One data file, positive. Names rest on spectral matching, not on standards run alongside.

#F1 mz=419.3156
57.070;430(C4H9+)  65.038;77(C5H5+)  71.085;343(C5H11+)
73.028;75  85.100;142(C6H13+)  86.106;14
93.035;35  121.026;17  149.023;999(C8H5O3+)
149.121;14  150.026;64  186.049;48
201.037;33  262.081;257  271.247;13
Assignment: Neutral formula C26H42O4 ([M+H]+); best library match Diisononyl phthalate, SMILES CC(C)CCCCCCOC(=O)c1ccccc1C(=O)OCCCCCCC(C)C. Regioisomers cannot be ruled out by MS2. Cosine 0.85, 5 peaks. Retention 630 s.

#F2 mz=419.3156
57.070;908(C4H9+)  65.037;493  71.085;268(C5H11+)
82.074;468  93.033;714(C6H5O+)  93.068;162
121.027;308(C7H5O2+)  149.023;999(C8H5O3+)  151.025;144
153.070;197  236.112;44  263.159;250
Assignment: Level 3: C26H42O4 | [M+H]+ | Diisononyl phthalate or isomer | C(C)(C)CCCCCCOC(=O)c1ccccc1C(=O)OCCCCCCC(C)C. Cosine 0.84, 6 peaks. Retention 630 s.

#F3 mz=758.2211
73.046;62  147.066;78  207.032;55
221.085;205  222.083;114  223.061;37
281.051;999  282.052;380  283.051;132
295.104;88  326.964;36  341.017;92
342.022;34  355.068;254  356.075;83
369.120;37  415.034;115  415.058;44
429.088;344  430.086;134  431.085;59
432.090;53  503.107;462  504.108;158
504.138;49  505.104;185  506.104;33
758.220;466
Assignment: Not annotated. Retention 630 s.

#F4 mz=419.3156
57.069;530(C4H9+)  65.039;165(C5H5+)  71.085;255(C5H11+)
93.037;164  94.036;202  94.065;215
97.100;146  121.028;527(C7H5O2+)  149.023;999(C8H5O3+)
151.032;318  154.078;151  186.051;48
277.143;45  291.155;25
Assignment: [M+H]+ of C26H42O4. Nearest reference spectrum Diisononyl phthalate, CC(C)CCCCCCOC(=O)c1ccccc1C(=O)OCCCCCCC(C)C; the fit is partial, so an isomer is as likely. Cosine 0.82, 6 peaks. Retention 631 s.

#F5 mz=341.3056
55.054;999(C4H7+)  57.033;698(C3H5O+)  57.069;335(C4H9+)
81.072;24  134.080;192
Assignment: The ion is C21H41O3+. Retention 636 s.
Chance of each structure for C21H40O3 [M+H]+: Glycidyl stearate, CCCCCCCCCCCCCCCCCC(=O)OCC1CO1, p=0.08; something else, p=0.92

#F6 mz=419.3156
57.070;433(C4H9+)  65.039;131(C5H5+)  71.086;135(C5H11+)
85.100;110(C6H13+)  87.044;131  149.023;999(C8H5O3+)
150.024;101  165.160;32  201.035;64
296.041;16
Assignment: Formula C26H42O4, ion [M+H]+. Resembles Diisononyl phthalate (O=C(OCCCCCCC(C)C)c1ccccc1C(=O)OCCCCCCC(C)C) but not peak for peak; possibly an isomer. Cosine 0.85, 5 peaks. Retention 638 s.

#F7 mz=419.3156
55.054;87  57.070;716(C4H9+)  65.038;86
71.085;918(C5H11+)  72.089;95  85.100;301
86.103;73  149.023;999(C8H5O3+)  149.185;36
150.027;222  335.272;72  363.188;81
Assignment: Diisononyl phthalate, C26H42O4, [M+H]+, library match (level 2). SMILES CC(C)CCCCCCOC(=O)c1ccccc1C(=O)OCCCCCCC(C)C The isomer Maxacalcitol (C=C1C(=CC=C2CCCC3(C)C2CCC3C(C)OCCC(C)(C)O)CC(O)CC1O) fits about as well. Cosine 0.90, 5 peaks. Retention 638 s.

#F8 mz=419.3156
57.070;766(C4H9+)  65.039;999(C5H5+)  66.040;210
71.086;317(C5H11+)  93.033;183(C6H5O+)  121.028;909(C7H5O2+)
122.030;434  122.079;12  144.056;218
149.024;957  150.028;35  205.903;44
252.128;66
Assignment: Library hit: Diisononyl phthalate; C26H42O4; [M+H]+; CC(C)CCCCCCOC(=O)c1ccccc1C(=O)OCCCCCCC(C)C. Isomers are not excluded. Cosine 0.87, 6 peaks. Retention 638 s.

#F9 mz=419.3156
57.070;480(C4H9+)  65.038;79(C5H5+)  93.034;199(C6H5O+)
121.028;392(C7H5O2+)  149.023;999(C8H5O3+)  150.028;268
150.052;11  154.080;34
Assignment: C26H42O4, seen as [M+H]+. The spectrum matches Diisononyl phthalate, CC(C)CCCCCCOC(=O)c1ccccc1C(=O)OCCCCCCC(C)C (MSI level 2). Stereochemistry is not determined. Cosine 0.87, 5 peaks. Retention 640 s.

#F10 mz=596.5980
67.055;178(C5H7+)  71.086;314(C5H11+)  72.086;119
79.055;331(C6H7+)  81.069;88(C6H9+)  89.080;30
102.092;78(C5H12NO+)  109.101;185(C8H13+)  116.062;153
125.096;172(C8H13O+)  133.084;125  157.101;305
242.169;93  265.160;72  283.264;629(C18H35O2+)
284.265;58  294.706;12  296.332;72(C20H42N+)
311.198;56  311.291;345  312.291;160
312.325;137(C20H42NO+)  340.357;999(C22H46NO+)  341.362;131
358.372;78  419.359;43  431.219;137
582.246;66
Assignment: The ion is C38H78NO3+. Retention 641 s.

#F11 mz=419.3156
57.070;880(C4H9+)  64.977;36  71.085;918(C5H11+)
72.089;42  85.101;573(C6H13+)  86.104;91
149.023;999(C8H5O3+)  150.027;64  167.033;124(C8H7O4+)
262.083;19
Assignment: Best formula C26H42O4 as [M+H]+; not identified further. Retention 642 s.

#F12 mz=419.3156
55.018;133  57.070;539(C4H9+)  65.038;222(C5H5+)
71.086;549(C5H11+)  85.101;388(C6H13+)  94.039;106
137.131;204  148.084;124  149.023;999(C8H5O3+)
151.028;100  239.154;65
Assignment: Putatively Diisononyl phthalate (C26H42O4, [M+H]+): CC(C)CCCCCCOC(=O)c1ccccc1C(=O)OCCCCCCC(C)C No standard was run, so an isomer is possible. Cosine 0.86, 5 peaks. Retention 642 s.

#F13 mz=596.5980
55.054;11  57.070;999(C4H9+)  67.054;177(C5H7+)
70.065;205  71.085;233(C5H11+)  73.029;129(C3H5O2+)
82.072;66  85.102;89(C6H13+)  88.075;372
89.073;196  95.085;115(C7H11+)  102.090;318
107.087;133  109.098;185  123.115;191
165.068;64  171.119;91  180.093;69
188.083;156  204.078;125  283.260;216
284.270;56  300.257;107  311.293;151(C20H39O2+)
340.355;127(C22H46NO+)  538.550;40
Assignment: The ion is C38H78NO3+. Retention 643 s.

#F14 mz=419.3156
57.070;757(C4H9+)  65.039;308(C5H5+)  71.086;228(C5H11+)
93.033;323(C6H5O+)  117.015;216  121.028;999(C7H5O2+)
121.052;27  135.116;261  149.023;777(C8H5O3+)
151.027;347  151.053;292  196.110;83
Assignment: Level 2: Diisononyl phthalate | C26H42O4 | [M+H]+ | CC(C)CCCCCCOC(=O)c1ccccc1C(=O)OCCCCCCC(C)C Regioisomers cannot be ruled out by MS2. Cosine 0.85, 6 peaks. Retention 645 s.

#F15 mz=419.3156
55.055;141(C4H7+)  57.071;727(C4H9+)  71.085;999(C5H11+)
75.043;200  85.102;177(C6H13+)  149.023;554(C8H5O3+)
150.027;59  155.085;206(C12H11+)  155.121;11
163.112;162(C11H15O+)
Assignment: Formula C26H42O4 ([M+H]+), rings plus double bonds: 6. No structure assigned. Retention 650 s.

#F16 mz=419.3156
57.069;819(C4H9+)  59.060;238  65.039;999(C5H5+)
66.043;175  93.033;700(C6H5O+)  121.030;253
149.023;844(C8H5O3+)  150.023;267  184.032;111
221.117;214
Assignment: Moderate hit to Diisononyl phthalate, CC(C)CCCCCCOC(=O)c1ccccc1C(=O)OCCCCCCC(C)C; C26H42O4 as [M+H]+. The formula is firmer than the structure. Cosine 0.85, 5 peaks. Retention 652 s.

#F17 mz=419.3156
57.070;666(C4H9+)  65.039;215(C5H5+)  93.034;999(C6H5O+)
121.026;395  149.023;417(C8H5O3+)  152.060;343
185.044;424  224.142;390(C13H20O3+•)
Assignment: C26H43O4+; most likely C26H42O4 as [M+H]+. No structure assigned. Likely class: Benzene and substituted derivatives. Retention 654 s.

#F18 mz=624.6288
55.053;264  57.070;999(C4H9+)  70.065;138(C4H8N+)
71.086;350(C5H11+)  88.075;822(C4H10NO+)  95.086;469(C7H11+)
95.113;31  102.054;377  102.091;130(C5H12NO+)
109.098;217  233.152;61  261.093;274
311.294;60(C20H39O2+)  340.356;183(C22H46NO+)
Assignment: The ion is C40H82NO3+. Retention 654 s.
Chance of each structure for C40H81NO3 [M+H]+: 2-[2-hydroxyethyl(octadecyl)amino]ethyl octadecanoate, CCCCCCCCCCCCCCCCCCN(CCO)CCOC(=O)CCCCCCCCCCCCCCCCC, p=0.48; something else, p=0.52

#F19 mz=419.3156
57.070;936(C4H9+)  65.039;98(C5H5+)  71.086;812(C5H11+)
85.100;75  87.043;188  89.059;221
93.031;226  149.023;999(C8H5O3+)  150.026;36
Assignment: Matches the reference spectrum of Diisononyl phthalate. Formula C26H42O4, ion [M+H]+, structure CC(C)CCCCCCOC(=O)c1ccccc1C(=O)OCCCCCCC(C)C. A positional isomer or stereoisomer could give the same spectrum. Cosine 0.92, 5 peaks. Retention 655 s.

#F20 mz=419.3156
57.068;108  93.034;590(C6H5O+)  121.026;43
122.033;428  149.023;999(C8H5O3+)
Assignment: C26H43O4+; most likely C26H42O4 as [M+H]+. No structure assigned. Likely class: Benzene and substituted derivatives. Retention 655 s.
Chance of each structure for C26H42O4 [M+H]+: Diisononyl phthalate, CC(C)CCCCCCOC(=O)c1ccccc1C(=O)OCCCCCCC(C)C, p=0.30; Octyl decyl phthalate, CCCCCCCCCCOC(=O)c1ccccc1C(=O)OCCCCCCCC, p=0.18; Dinonyl phthalate, CCCCCCCCCOC(=O)c1ccccc1C(=O)OCCCCCCCCC, p=0.07; 1-O-heptyl 2-O-undecyl benzene-1,2-dicarboxylate, CCCCCCCCCCCOC(=O)c1ccccc1C(=O)OCCCCCCC, p=0.06; CC(C)CCCCCCCOC(=O)c1ccccc1C(=O)OCCCCCC(C)C, p=0.04; something else, p=0.35

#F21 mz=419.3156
57.070;456(C4H9+)  71.086;999(C5H11+)  72.089;73
83.085;221(C6H11+)  85.100;151  89.059;184
127.146;107  149.023;408(C8H5O3+)  150.025;226
167.031;250  262.084;52  293.181;38
Assignment: Level 4: C26H42O4 | [M+H]+. Retention 656 s.

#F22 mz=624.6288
57.070;999(C4H9+)  69.071;808(C5H9+)  71.085;493(C5H11+)
88.075;945  88.115;13  89.078;122
104.070;355  162.128;342(C11H16N+)  215.165;131(C12H23O3+)
237.138;180  239.182;168  312.303;157
340.360;157
Assignment: Tentative composition C40H82NO3+. Retention 658 s.

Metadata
Sample origin: Tunicata
Instrument: 6545 Q-TOF LC/MS
Preparation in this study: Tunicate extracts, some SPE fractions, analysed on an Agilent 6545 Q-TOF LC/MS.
Material: tunicate
Method: Agilent 6545 Q-TOF LC/MS
Project: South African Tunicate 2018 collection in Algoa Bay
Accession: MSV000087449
